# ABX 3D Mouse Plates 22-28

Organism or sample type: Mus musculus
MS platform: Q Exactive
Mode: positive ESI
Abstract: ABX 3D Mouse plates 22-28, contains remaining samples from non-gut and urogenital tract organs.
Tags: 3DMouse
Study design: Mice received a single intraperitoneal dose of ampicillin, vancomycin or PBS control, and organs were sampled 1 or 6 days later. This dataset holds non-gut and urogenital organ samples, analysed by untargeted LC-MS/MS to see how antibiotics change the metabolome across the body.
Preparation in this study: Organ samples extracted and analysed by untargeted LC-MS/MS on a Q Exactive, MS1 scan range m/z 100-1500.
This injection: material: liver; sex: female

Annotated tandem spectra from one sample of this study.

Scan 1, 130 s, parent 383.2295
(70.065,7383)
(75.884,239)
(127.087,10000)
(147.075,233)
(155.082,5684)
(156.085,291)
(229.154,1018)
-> Assigned ions: 155.082 C7H11N2O2+, 127.087 C6H11N2O+, 70.065 C4H8N+. Ion C18H31N4O5+, likely [M+H]+ of C18H30N4O5; structure open. Class: Polypeptides. (p = 1.00).
Candidates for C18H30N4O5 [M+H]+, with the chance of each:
- CC(C)CC(NC(=O)C1CCCN1C(=O)C1CCCN1C(=O)CN)C(=O)O (in silico) (0.10)
- CCC(C)C(NC(=O)C1CCCN1C(=O)C1CCCN1C(=O)CN)C(=O)O (in silico) (0.06)
- not listed (0.84)

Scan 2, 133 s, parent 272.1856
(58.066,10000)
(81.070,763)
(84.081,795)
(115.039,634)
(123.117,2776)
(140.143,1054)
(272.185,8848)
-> Peaks explained: 123.117 C9H15+, 58.066 C3H8N+. Ion C14H26NO4+, likely [M+H]+ of C14H25NO4; structure open. (p = 0.98).
Candidates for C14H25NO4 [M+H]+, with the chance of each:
- COC(=O)CCC(=O)OC1CC(C)(C)NC(C)(C)C1 (0.25)
- CC1(C)CC(OC(=O)CCCC(=O)O)CC(C)(C)N1 (0.23)
- CC(CC(=O)OC1CC(C)(C)NC(C)(C)C1)C(=O)O (0.04)
- not listed (0.48)

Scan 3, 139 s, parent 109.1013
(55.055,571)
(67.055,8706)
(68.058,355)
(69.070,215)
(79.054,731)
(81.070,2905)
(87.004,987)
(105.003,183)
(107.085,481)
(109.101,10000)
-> Peaks explained: 81.070 C6H9+, 79.054 C6H7+, 67.055 C5H7+, 55.055 C4H7+. The ion is C8H13+. (p = 1.00)

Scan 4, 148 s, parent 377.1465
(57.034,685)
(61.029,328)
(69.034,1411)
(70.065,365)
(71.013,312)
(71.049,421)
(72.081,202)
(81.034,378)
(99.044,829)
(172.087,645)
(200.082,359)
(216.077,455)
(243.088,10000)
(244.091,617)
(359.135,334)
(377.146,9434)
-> Main product ions: 243.088 C12H11N4O2+, 99.044 C5H7O2+, 69.034 C4H5O+. Neutral formula C17H20N4O6 ([M+H]+); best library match Riboflavin, SMILES O=c1[nH]c(=O)nc2n(CC(O)C(O)C(O)CO)c3cc(C)c(C)cc3nc1-2. A positional isomer or stereoisomer could give the same spectrum.

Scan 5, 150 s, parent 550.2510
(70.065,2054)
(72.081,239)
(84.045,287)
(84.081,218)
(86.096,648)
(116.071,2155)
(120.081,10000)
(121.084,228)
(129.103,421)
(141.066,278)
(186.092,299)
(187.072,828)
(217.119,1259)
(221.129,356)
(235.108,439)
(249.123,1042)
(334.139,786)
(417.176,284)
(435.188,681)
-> Assigned ions: 120.081 C8H10N+, 116.071 C5H10NO2+. Ion C25H36N5O9+, likely [M+H]+ of C25H35N5O9; structure open. (p = 0.99)

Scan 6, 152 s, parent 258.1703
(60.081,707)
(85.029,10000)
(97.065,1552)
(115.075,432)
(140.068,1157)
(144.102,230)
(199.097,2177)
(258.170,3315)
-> Fragment formulas: 199.097 C10H15O4+, 97.065 C6H9O+, 85.029 C4H5O2+, 60.081 C3H10N+. Fragments are those of a acylcarnitine. Mass fits CAR 6:1, C13H23NO4, as [M+H]+. The chain is known only by its carbons and double bonds.

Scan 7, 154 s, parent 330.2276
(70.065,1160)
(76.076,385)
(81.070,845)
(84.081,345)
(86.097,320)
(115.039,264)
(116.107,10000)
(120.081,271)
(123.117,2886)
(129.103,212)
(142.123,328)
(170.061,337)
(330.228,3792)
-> Fragments: 123.117 C9H15+, 116.107 C6H14NO+, 70.065 C4H8N+. Ion C17H32NO5+, likely [M+H]+ of C17H31NO5; structure open. (p = 0.96).
Candidates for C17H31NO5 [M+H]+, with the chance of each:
- COCCN1C(C)(C)CC(OC(=O)CCCC(=O)O)CC1(C)C (in silico) (0.09)
- COCCN1C(C)(C)CC(OC(=O)CCC(=O)OC)CC1(C)C (in silico) (0.06)
- not listed (0.85)

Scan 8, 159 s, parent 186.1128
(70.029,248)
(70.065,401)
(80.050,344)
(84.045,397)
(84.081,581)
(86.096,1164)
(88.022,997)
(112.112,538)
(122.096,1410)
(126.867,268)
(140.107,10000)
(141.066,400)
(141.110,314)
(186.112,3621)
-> Fragments: 140.107 C8H14NO+, 122.096 C8H12N+, 86.096 C5H12N+, 84.081 C5H10N+. Ion C9H16NO3+, likely [M+H]+ of C9H15NO3; structure open. (p = 0.92)

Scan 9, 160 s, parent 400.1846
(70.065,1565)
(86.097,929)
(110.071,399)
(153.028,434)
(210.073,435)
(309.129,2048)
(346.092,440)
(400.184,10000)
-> Ion C19H27N3NaO5+, likely [M+Na]+ of C19H27N3O5; structure open. This ion alone may not settle the call. (p = 0.93)

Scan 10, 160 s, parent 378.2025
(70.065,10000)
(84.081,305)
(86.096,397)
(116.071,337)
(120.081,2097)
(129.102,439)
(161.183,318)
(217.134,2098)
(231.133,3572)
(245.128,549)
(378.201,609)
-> Fragment formulas: 217.134 C13H17N2O+, 120.081 C8H10N+, 70.065 C4H8N+. Ion C19H28N3O5+, likely [M+H]+ of C19H27N3O5; structure open. (p = 0.99)

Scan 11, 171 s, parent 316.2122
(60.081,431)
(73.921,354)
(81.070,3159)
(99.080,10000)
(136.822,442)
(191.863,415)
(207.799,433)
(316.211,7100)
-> The ion is C16H30NO5+. (p = 0.99)

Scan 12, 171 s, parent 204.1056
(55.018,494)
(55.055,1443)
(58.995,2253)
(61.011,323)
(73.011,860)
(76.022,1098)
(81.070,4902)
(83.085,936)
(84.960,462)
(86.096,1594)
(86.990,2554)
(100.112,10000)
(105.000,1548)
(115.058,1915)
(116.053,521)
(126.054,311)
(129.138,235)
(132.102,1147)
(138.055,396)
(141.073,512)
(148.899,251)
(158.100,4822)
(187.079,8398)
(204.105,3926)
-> Peaks explained: 187.079 C9H15O2S+, 100.112 C6H14N+. Ion C9H18NO2S+, likely [M+H]+ of C9H17NO2S; structure open. (p = 0.99).
Candidates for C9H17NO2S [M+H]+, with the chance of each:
- 2-pentyl-1,3-thiazolidine-4-carboxylic acid, CCCCCC1NC(C(=O)O)CS1 (0.27)
- 2-pentan-2-yl-1,3-thiazolidine-4-carboxylic acid, CCCC(C)C1NC(C(=O)O)CS1 (0.12)
- CC(C)CCC1NC(C(=O)O)CS1 (in silico) (0.04)
- CCC(C)CC1NC(C(=O)O)CS1 (in silico) (0.03)
- not listed (0.54)

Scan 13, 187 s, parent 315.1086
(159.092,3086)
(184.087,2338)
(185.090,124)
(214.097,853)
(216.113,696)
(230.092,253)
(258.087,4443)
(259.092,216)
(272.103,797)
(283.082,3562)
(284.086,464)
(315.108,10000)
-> Main product ions: 283.082 C14H11N4O3+, 258.087 C13H12N3O3+, 159.092 C10H11N2+. Ion C15H15N4O4+, likely [M+H]+ of C15H14N4O4; structure open. (p = 0.97)

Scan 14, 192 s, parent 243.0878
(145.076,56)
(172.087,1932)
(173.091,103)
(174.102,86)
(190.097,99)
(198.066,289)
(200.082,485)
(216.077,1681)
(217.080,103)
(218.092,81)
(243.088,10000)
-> The precursor loses CHN (hydrogen cyanide) to 216.077. lumichrome, C12H10N4O2, [M+H]+, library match (level 2). SMILES Cc1cc2nc3nc(O)nc(O)c3nc2cc1C

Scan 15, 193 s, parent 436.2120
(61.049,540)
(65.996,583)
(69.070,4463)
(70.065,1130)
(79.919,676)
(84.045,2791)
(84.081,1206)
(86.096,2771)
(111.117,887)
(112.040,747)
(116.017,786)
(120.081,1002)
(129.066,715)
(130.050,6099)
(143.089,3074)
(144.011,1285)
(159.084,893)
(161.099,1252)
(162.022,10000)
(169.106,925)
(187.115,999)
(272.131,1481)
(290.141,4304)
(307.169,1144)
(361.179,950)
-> Assigned ions: 162.022 C5H8NO3S+, 130.050 C5H8NO3+, 69.070 C5H9+. Ion C18H34N3O7S+, likely [M+H]+ of C18H33N3O7S; structure open. Class: Carboxylic acids and derivatives. (p = 0.97)

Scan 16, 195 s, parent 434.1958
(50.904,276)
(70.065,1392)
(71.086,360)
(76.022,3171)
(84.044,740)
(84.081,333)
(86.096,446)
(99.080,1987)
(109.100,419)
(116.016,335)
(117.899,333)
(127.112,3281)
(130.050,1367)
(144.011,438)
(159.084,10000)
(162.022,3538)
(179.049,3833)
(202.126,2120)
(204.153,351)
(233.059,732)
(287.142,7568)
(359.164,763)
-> Fragment formulas: 287.142 C13H23N2O3S+, 162.022 C5H8NO3S+, 159.084 C8H15OS+, 127.112 C8H15O+. Ion C18H32N3O7S+, likely [M+H]+ of C18H31N3O7S; structure open. Class: Carboxylic acids and derivatives. (p = 0.98).
Candidates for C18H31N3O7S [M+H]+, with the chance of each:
- CCCCCC(=O)CCSCC(NC(=O)CCC(N)C(=O)O)C(=O)NCC(=O)O (in silico) (0.21)
- not listed (0.79)

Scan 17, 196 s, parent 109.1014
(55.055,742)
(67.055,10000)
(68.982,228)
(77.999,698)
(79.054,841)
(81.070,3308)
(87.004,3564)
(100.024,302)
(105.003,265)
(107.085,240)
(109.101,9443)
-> Peaks explained: 81.070 C6H9+, 79.054 C6H7+, 67.055 C5H7+, 55.055 C4H7+. The ion is C8H13+. (p = 1.00)

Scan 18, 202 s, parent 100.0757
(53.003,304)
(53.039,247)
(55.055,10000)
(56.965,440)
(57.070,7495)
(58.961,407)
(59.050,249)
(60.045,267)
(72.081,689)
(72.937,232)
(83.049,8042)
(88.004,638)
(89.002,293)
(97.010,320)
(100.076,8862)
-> Main product ions: 83.049 C5H7O+, 57.070 C4H9+, 55.055 C4H7+. The ion is C5H10NO+. (p = 1.00)
